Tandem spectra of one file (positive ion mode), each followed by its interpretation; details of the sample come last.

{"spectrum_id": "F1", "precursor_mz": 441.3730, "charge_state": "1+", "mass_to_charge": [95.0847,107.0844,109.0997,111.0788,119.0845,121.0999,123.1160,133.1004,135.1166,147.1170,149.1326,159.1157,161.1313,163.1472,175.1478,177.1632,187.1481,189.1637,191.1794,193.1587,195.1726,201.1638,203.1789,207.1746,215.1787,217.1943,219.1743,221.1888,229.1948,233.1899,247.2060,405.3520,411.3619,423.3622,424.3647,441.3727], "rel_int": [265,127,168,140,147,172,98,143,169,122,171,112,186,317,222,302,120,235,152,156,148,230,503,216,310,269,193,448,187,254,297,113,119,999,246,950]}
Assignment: Level 3: C30H48O2 | [M+H]+ | Soyaspongenol C or isomer | CC1(C)C=CC2(C)CCC3(C)C(=CCC4C5(C)CCC(O)C(C)(CO)C5CCC43C)C2C1. Class: Lipids and lipid-like molecules / Prenol lipids. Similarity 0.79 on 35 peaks. Observed at 5.6 min.
Peak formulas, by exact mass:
- 95.0847 = C7H11+
- 107.0844 = C8H11+
- 109.0997 = C8H13+
- 111.0788 = C7H11O+
- 119.0845 = C9H11+
- 121.0999 = C9H13+
- 123.1160 = C9H15+
- 133.1004 = C10H13+
- 135.1166 = C10H15+
- 147.1170 = C11H15+
- 149.1326 = C11H17+
- 159.1157 = C12H15+
- 161.1313 = C12H17+
- 163.1472 = C12H19+
- 175.1478 = C13H19+
- 177.1632 = C13H21+
- 187.1481 = C14H19+
- 189.1637 = C14H21+
- 191.1794 = C14H23+
- 201.1638 = C15H21+
- 203.1789 = C15H23+
- 215.1787 = C16H23+
- 217.1943 = C16H25+
- 219.1743 = C15H23O+
- 221.1888 = C15H25O+
- 229.1948 = C17H25+
- 233.1899 = C16H25O+
- 247.2060 = C17H27O+ loss of C13H22O
- 423.3622 = C30H47O+ loss of H2O
- 441.3727 = precursor

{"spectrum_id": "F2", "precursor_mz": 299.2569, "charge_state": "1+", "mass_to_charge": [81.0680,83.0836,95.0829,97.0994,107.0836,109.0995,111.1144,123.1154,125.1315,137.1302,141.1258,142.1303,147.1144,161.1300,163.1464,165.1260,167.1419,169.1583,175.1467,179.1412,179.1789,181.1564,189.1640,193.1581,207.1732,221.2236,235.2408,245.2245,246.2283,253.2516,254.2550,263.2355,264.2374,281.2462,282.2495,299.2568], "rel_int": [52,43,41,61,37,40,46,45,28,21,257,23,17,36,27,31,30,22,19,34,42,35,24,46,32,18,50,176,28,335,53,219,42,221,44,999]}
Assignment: The ion is C18H35O3+. Likely class: Fatty Acyls. (p = 1.00). Observed at 5.7 min.
Peak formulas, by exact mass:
- 97.0994 = C7H13+
- 109.0995 = C8H13+ loss of C10H22O3
- 123.1154 = C9H15+ loss of C9H20O3
- 125.1315 = C9H17+ loss of C9H18O3
- 141.1258 = C9H17O+ loss of C9H18O2
- 163.1464 = C12H19+ loss of C6H16O3
- 167.1419 = C11H19O+ loss of C7H16O2
- 169.1583 = C11H21O+ loss of C7H14O2
- 179.1789 = C13H23+ loss of C5H12O3
- 181.1564 = C12H21O+ loss of C6H14O2
- 221.2236 = C16H29+ loss of C2H6O3
- 235.2408 = C17H31+ loss of CH2O2 + H2O
- 245.2245 = C18H29+ loss of 3 H2O
- 253.2516 = C17H33O+ loss of CH2O2
- 263.2355 = C18H31O+ loss of 2 H2O
- 281.2462 = C18H33O2+ loss of H2O
- 299.2568 = precursor

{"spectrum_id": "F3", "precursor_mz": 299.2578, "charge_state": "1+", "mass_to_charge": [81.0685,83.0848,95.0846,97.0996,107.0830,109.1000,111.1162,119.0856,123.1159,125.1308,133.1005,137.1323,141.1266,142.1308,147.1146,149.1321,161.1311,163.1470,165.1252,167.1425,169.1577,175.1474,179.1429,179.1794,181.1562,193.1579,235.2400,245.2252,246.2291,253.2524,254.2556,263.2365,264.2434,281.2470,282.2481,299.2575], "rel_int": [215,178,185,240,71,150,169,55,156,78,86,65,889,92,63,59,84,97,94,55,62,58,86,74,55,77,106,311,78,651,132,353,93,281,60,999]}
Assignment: The ion is C18H35O3+. Likely class: Fatty Acyls. (p = 1.00). Observed at 5.7 min.
Peak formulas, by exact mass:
- 81.0685 = C6H9+
- 83.0848 = C6H11+
- 95.0846 = C7H11+
- 97.0996 = C7H13+
- 109.1000 = C8H13+ loss of C10H22O3
- 111.1162 = C8H15+ loss of C10H20O3
- 119.0856 = C9H11+ loss of C9H24O3
- 123.1159 = C9H15+ loss of C9H20O3
- 125.1308 = C9H17+ loss of C9H18O3
- 133.1005 = C10H13+ loss of C8H22O3
- 137.1323 = C10H17+ loss of C8H18O3
- 141.1266 = C9H17O+ loss of C9H18O2
- 149.1321 = C11H17+ loss of C7H18O3
- 161.1311 = C12H17+ loss of C6H18O3
- 163.1470 = C12H19+ loss of C6H16O3
- 167.1425 = C11H19O+ loss of C7H16O2
- 169.1577 = C11H21O+ loss of C7H14O2
- 179.1794 = C13H23+ loss of C5H12O3
- 181.1562 = C12H21O+ loss of C6H14O2
- 235.2400 = C17H31+ loss of CH2O2 + H2O
- 245.2252 = C18H29+ loss of 3 H2O
- 253.2524 = C17H33O+ loss of CH2O2
- 263.2365 = C18H31O+ loss of 2 H2O
- 281.2470 = C18H33O2+ loss of H2O
- 299.2575 = precursor

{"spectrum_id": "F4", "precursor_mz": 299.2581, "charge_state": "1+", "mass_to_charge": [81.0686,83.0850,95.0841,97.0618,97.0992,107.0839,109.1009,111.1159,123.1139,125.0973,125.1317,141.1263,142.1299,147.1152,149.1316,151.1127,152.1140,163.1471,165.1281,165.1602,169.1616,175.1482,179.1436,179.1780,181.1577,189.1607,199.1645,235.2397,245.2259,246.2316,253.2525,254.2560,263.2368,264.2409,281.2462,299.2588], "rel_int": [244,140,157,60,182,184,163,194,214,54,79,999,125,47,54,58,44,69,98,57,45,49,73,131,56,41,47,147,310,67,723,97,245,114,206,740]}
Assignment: The ion is C18H35O3+. (p = 1.00). Observed at 5.7 min.
Peak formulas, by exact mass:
- 81.0686 = C6H9+
- 83.0850 = C6H11+
- 95.0841 = C7H11+
- 107.0839 = C8H11+ loss of C10H24O3
- 109.1009 = C8H13+ loss of C10H22O3
- 111.1159 = C8H15+ loss of C10H20O3
- 125.1317 = C9H17+ loss of C9H18O3
- 141.1263 = C9H17O+ loss of C9H18O2
- 147.1152 = C11H15+ loss of C7H20O3
- 149.1316 = C11H17+ loss of C7H18O3
- 163.1471 = C12H19+ loss of C6H16O3
- 179.1780 = C13H23+ loss of C5H12O3
- 181.1577 = C12H21O+ loss of C6H14O2
- 235.2397 = C17H31+ loss of CH2O2 + H2O
- 245.2259 = C18H29+ loss of 3 H2O
- 253.2525 = C17H33O+ loss of CH2O2
- 263.2368 = C18H31O+ loss of 2 H2O
- 281.2462 = C18H33O2+ loss of H2O
- 299.2588 = precursor

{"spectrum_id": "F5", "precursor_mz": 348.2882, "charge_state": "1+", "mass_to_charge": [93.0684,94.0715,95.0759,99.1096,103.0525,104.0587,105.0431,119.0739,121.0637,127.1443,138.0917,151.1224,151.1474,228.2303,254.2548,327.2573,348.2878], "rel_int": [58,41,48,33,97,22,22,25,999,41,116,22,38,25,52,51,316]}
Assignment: The ion is C22H38NO2+. Likely class: Phenols. (p = 1.00). Observed at 5.8 min.
Peak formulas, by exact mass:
- 93.0684 = C7H9+
- 103.0525 = C8H7+
- 121.0637 = C8H9O+
- 138.0917 = C8H12NO+
- 348.2878 = precursor

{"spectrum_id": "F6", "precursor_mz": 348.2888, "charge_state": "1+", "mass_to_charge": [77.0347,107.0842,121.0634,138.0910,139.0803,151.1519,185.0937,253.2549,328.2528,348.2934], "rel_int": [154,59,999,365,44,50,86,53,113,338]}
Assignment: The ion is C22H38NO2+. Likely class: Phenols. (p = 0.96). Observed at 5.8 min.
Peak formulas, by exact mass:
- 107.0842 = C8H11+
- 121.0634 = C8H9O+
- 138.0910 = C8H12NO+
- 185.0937 = C13H13O+ loss of C9H25NO

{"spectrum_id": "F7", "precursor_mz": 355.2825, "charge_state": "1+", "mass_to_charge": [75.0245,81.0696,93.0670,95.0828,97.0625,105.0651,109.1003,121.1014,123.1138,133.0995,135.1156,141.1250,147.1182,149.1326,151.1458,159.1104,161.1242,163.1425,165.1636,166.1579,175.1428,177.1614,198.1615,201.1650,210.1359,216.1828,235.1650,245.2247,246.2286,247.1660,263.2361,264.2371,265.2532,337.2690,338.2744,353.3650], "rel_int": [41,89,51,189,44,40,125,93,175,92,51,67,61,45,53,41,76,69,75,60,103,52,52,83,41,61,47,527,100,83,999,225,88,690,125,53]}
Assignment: Ion C21H39O4+, likely [M+H]+ of C21H38O4; structure open. Likely class: Fatty Acyls. (p = 0.94). Observed at 5.9 min.
Peak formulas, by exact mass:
- 81.0696 = C6H9+
- 109.1003 = C8H13+
- 121.1014 = C9H13+
- 133.0995 = C10H13+
- 135.1156 = C10H15+
- 149.1326 = C11H17+
- 165.1636 = C12H21+ loss of C9H18O4
- 177.1614 = C13H21+ loss of C8H18O4
- 245.2247 = C18H29+ loss of C3H10O4
- 263.2361 = C18H31O+ loss of C3H8O3
- 337.2690 = C21H37O3+ loss of H2O

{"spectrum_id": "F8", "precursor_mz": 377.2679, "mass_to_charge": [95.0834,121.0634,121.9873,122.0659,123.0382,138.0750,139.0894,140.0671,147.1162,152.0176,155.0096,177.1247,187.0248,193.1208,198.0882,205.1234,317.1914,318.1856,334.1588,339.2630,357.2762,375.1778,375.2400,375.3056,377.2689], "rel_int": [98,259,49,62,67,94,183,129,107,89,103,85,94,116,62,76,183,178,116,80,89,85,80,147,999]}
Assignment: Unassigned. Observed at 6.0 min.

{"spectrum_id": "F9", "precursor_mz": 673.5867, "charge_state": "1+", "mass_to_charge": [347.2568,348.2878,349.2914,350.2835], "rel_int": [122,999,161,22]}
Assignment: The ion is C40H78N2NaO4+. (p = 0.95). Observed at 6.1 min.
Peak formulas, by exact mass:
- 347.2568 = C22H35O3+
- 348.2878 = C22H38NO2+

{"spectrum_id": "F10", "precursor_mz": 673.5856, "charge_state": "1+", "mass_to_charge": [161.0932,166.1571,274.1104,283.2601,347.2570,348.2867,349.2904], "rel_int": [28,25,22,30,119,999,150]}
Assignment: The ion is C40H78N2NaO4+. (p = 0.95). Observed at 6.1 min.
Peak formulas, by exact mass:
- 347.2570 = C22H35O3+

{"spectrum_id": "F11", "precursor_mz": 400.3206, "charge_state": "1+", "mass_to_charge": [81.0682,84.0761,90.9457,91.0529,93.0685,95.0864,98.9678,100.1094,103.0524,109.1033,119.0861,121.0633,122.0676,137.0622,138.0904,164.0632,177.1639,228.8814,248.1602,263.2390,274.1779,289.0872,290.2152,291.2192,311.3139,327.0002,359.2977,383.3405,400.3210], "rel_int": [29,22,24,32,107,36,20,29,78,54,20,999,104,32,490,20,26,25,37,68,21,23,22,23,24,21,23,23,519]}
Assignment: Ion C26H42NO2+, likely [M+H]+ of C26H41NO2; structure open. Likely class: Phenols. (p = 0.75). Observed at 6.2 min.
Peak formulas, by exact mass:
- 93.0685 = C7H9+
- 103.0524 = C8H7+
- 121.0633 = C8H9O+
- 138.0904 = C8H12NO+
- 400.3210 = precursor

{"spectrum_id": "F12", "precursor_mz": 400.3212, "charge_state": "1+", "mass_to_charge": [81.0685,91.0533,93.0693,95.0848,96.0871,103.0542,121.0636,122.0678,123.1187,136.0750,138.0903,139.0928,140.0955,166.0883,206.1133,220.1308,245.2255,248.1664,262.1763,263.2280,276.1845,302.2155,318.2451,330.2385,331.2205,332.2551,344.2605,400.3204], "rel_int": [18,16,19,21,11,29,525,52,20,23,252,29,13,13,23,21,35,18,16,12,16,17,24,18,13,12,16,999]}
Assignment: Ion C26H42NO2+, likely [M+H]+ of C26H41NO2; structure open. Likely class: Phenols. (p = 0.75). Observed at 6.2 min.
Peak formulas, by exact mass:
- 103.0542 = C8H7+
- 121.0636 = C8H9O+
- 136.0750 = C8H10NO+
- 138.0903 = C8H12NO+
- 245.2255 = C18H29+ loss of C8H13NO2
- 400.3204 = precursor

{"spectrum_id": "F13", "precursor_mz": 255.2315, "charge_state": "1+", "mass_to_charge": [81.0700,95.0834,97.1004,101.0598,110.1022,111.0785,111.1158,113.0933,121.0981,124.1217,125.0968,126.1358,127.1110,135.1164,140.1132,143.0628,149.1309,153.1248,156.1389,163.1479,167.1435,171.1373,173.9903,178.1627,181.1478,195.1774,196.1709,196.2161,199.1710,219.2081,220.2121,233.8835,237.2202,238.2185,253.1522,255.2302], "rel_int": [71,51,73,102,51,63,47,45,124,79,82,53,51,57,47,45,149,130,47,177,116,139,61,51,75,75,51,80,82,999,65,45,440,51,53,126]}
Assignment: The ion is C16H31O2+. (p = 1.00). Observed at 6.3 min.
Peak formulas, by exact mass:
- 81.0700 = C6H9+ loss of C10H22O2
- 97.1004 = C7H13+ loss of C9H18O2
- 101.0598 = C5H9O2+ loss of C11H22
- 111.0785 = C7H11O+ loss of C9H20O
- 111.1158 = C8H15+ loss of C8H16O2
- 127.1110 = C8H15O+ loss of C8H16O
- 135.1164 = C10H15+ loss of C6H16O2
- 171.1373 = C10H19O2+ loss of C6H12
- 219.2081 = C16H27+ loss of 2 H2O
- 237.2202 = C16H29O+ loss of H2O
- 255.2302 = precursor

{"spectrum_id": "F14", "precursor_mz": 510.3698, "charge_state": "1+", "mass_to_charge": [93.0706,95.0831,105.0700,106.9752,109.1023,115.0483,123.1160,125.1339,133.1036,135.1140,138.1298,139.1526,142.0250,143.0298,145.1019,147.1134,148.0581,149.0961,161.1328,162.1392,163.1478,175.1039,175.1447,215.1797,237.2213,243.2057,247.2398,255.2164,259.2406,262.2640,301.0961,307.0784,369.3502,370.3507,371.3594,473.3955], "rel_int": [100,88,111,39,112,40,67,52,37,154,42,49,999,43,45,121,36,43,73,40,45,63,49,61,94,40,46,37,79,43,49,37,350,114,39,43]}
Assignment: Level 3: C29H52NO4P | [M+H]+ | CC(C)CCCC(C)C1CCC2C3CC=C4CC(OP(=O)(O)OCCN)CCC4(C)C3CCC12C or isomer. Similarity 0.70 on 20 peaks. Observed at 6.3 min.
Peak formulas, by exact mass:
- 105.0700 = C8H9+
- 123.1160 = C9H15+
- 142.0250 = C2H9NO4P+
- 163.1478 = C12H19+
- 215.1797 = C16H23+
- 247.2398 = C18H31+
- 259.2406 = C19H31+
- 369.3502 = C27H45+ loss of C2H8NO4P

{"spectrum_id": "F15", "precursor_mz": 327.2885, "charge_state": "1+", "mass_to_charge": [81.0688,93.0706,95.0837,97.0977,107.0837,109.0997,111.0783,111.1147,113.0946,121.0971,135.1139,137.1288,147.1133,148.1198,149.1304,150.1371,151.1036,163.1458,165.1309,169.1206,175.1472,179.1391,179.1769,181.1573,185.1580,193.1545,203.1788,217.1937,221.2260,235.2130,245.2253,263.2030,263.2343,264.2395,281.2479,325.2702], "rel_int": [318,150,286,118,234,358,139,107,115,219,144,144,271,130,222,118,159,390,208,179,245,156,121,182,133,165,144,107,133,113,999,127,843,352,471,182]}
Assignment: The ion is C20H39O3+. Likely class: Fatty Acyls. (p = 0.94). Observed at 6.4 min.
Peak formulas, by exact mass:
- 81.0688 = C6H9+
- 107.0837 = C8H11+
- 109.0997 = C8H13+
- 113.0946 = C7H13O+
- 149.1304 = C11H17+ loss of C9H22O3
- 169.1206 = C10H17O2+ loss of C10H22O
- 175.1472 = C13H19+ loss of C7H20O3
- 181.1573 = C12H21O+ loss of C8H18O2
- 221.2260 = C16H29+ loss of C4H10O3
- 245.2253 = C18H29+ loss of C2H10O3
- 263.2343 = C18H31O+ loss of C2H8O2
- 281.2479 = C18H33O2+ loss of C2H6O

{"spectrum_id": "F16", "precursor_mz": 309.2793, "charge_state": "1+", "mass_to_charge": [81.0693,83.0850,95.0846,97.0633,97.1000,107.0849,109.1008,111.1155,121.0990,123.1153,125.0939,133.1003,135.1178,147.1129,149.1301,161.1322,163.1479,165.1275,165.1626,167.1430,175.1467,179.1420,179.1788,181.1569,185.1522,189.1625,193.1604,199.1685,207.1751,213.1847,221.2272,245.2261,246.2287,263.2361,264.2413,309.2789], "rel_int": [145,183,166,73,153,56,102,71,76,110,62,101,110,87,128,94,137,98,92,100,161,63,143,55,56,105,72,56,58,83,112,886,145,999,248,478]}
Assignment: Ion C20H37O2+, likely [M+H]+ of C20H36O2; structure open. Likely class: Fatty Acyls. (p = 0.97). Observed at 6.5 min.
Peak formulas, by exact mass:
- 81.0693 = C6H9+
- 83.0850 = C6H11+
- 95.0846 = C7H11+
- 97.0633 = C6H9O+
- 97.1000 = C7H13+
- 107.0849 = C8H11+
- 109.1008 = C8H13+
- 111.1155 = C8H15+ loss of C12H22O2
- 123.1153 = C9H15+ loss of C11H22O2
- 133.1003 = C10H13+ loss of C10H24O2
- 161.1322 = C12H17+ loss of C8H20O2
- 163.1479 = C12H19+ loss of C8H18O2
- 165.1275 = C11H17O+ loss of C9H20O
- 165.1626 = C12H21+ loss of C8H16O2
- 167.1430 = C11H19O+ loss of C9H18O
- 179.1420 = C12H19O+ loss of C8H18O
- 179.1788 = C13H23+ loss of C7H14O2
- 181.1569 = C12H21O+ loss of C8H16O
- 185.1522 = C11H21O2+ loss of C9H16
- 199.1685 = C12H23O2+ loss of C8H14
- 213.1847 = C13H25O2+ loss of C7H12
- 245.2261 = C18H29+ loss of C2H8O2
- 263.2361 = C18H31O+ loss of C2H6O
- 309.2789 = precursor

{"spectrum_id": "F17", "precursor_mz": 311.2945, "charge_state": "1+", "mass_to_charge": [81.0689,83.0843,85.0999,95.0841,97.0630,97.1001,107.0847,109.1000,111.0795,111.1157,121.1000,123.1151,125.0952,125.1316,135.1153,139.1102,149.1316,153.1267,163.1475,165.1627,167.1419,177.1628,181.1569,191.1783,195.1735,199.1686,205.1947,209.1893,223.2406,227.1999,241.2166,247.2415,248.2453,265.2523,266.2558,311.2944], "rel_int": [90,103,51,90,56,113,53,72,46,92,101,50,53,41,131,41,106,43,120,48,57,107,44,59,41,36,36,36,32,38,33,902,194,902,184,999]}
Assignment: Lipid FA 18:1 ethyl ester (C20H38O2, [M+H]+), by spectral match. (fatty acid ester). Observed at 6.9 min.
Peak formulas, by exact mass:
- 81.0689 = C6H9+
- 83.0843 = C6H11+
- 85.0999 = C6H13+
- 95.0841 = C7H11+
- 97.0630 = C6H9O+
- 97.1001 = C7H13+
- 107.0847 = C8H11+
- 109.1000 = C8H13+
- 111.0795 = C7H11O+
- 111.1157 = C8H15+
- 121.1000 = C9H13+ loss of C11H26O2
- 123.1151 = C9H15+ loss of C11H24O2
- 125.0952 = C8H13O+ loss of C12H26O
- 125.1316 = C9H17+ loss of C11H22O2
- 135.1153 = C10H15+ loss of C10H24O2
- 139.1102 = C9H15O+ loss of C11H24O
- 149.1316 = C11H17+ loss of C9H22O2
- 153.1267 = C10H17O+ loss of C10H22O
- 163.1475 = C12H19+ loss of C8H20O2
- 165.1627 = C12H21+ loss of C8H18O2
- 167.1419 = C11H19O+ loss of C9H20O
- 181.1569 = C12H21O+ loss of C8H18O
- 195.1735 = C13H23O+ loss of C7H16O
- 199.1686 = C12H23O2+ loss of C8H16
- 223.2406 = C16H31+ loss of C4H8O2
- 247.2415 = C18H31+ loss of C2H8O2
- 265.2523 = C18H33O+ loss of C2H6O
- 311.2944 = precursor

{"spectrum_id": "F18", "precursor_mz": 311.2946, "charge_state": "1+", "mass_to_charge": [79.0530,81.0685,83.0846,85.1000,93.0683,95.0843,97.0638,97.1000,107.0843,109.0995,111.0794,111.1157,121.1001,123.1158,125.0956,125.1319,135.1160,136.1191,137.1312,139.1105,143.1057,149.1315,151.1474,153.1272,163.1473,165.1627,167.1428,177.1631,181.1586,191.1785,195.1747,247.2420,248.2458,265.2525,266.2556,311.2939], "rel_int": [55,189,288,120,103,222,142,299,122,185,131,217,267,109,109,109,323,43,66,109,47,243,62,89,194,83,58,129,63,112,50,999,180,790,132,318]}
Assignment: FA 18:1 ethyl ester, C20H38O2, [M+H]+ (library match). Class: fatty acid ester. Observed at 6.9 min.
Peak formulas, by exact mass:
- 79.0530 = C6H7+
- 81.0685 = C6H9+
- 83.0846 = C6H11+
- 85.1000 = C6H13+
- 93.0683 = C7H9+
- 95.0843 = C7H11+
- 97.0638 = C6H9O+
- 97.1000 = C7H13+
- 107.0843 = C8H11+
- 109.0995 = C8H13+
- 111.0794 = C7H11O+
- 111.1157 = C8H15+
- 121.1001 = C9H13+ loss of C11H26O2
- 123.1158 = C9H15+ loss of C11H24O2
- 125.0956 = C8H13O+ loss of C12H26O
- 125.1319 = C9H17+ loss of C11H22O2
- 135.1160 = C10H15+ loss of C10H24O2
- 137.1312 = C10H17+ loss of C10H22O2
- 139.1105 = C9H15O+ loss of C11H24O
- 143.1057 = C8H15O2+ loss of C12H24
- 149.1315 = C11H17+ loss of C9H22O2
- 151.1474 = C11H19+ loss of C9H20O2
- 153.1272 = C10H17O+ loss of C10H22O
- 163.1473 = C12H19+ loss of C8H20O2
- 165.1627 = C12H21+ loss of C8H18O2
- 167.1428 = C11H19O+ loss of C9H20O
- 181.1586 = C12H21O+ loss of C8H18O
- 247.2420 = C18H31+ loss of C2H8O2
- 265.2525 = C18H33O+ loss of C2H6O
- 311.2939 = precursor

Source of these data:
Source: Homo sapiens
Instrument: maXis
Sample metadata: method: reverse phase C18, ESI positive, maXis II; clinical group: healthy; material: feces; extract: methanol-water (1:1)
Title: twin study
MassIVE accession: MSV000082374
